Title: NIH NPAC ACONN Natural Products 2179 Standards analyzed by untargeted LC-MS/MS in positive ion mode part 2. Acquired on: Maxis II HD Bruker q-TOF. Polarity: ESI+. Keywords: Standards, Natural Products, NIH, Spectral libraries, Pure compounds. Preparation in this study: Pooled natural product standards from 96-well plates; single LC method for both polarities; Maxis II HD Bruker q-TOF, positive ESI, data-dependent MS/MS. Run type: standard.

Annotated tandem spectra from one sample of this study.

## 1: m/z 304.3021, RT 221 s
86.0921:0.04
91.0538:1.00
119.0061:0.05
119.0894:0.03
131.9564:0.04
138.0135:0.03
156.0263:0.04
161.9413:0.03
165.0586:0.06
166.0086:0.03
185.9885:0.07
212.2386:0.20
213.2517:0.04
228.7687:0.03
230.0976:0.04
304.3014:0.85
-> Ion formula C21H38N+; adduct and structure open.

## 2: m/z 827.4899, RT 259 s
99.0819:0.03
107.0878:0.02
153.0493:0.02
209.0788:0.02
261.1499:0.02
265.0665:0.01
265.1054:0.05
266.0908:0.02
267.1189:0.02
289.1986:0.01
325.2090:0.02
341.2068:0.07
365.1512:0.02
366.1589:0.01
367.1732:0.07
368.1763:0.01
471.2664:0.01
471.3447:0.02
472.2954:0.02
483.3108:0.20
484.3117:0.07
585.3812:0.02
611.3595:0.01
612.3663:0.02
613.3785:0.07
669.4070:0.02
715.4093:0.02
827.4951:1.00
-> Likely formula C45H72O12 ([M+Na]+, ion C45H72NaO12+).

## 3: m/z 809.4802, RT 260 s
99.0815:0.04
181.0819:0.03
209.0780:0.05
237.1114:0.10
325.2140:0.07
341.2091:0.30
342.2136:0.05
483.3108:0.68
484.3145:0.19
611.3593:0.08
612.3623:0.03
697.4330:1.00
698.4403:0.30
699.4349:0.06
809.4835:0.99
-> Likely formula C45H70O11 ([M+Na]+, ion C45H70NaO11+).

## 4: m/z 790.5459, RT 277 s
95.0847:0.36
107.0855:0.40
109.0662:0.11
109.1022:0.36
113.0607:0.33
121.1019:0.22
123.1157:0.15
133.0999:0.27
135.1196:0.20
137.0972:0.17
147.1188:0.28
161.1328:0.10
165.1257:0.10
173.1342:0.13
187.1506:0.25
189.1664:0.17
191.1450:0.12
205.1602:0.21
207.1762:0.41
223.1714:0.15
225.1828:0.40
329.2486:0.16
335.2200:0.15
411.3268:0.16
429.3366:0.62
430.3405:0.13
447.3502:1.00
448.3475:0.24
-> Ion formula C45H76NO10+; adduct and structure open.
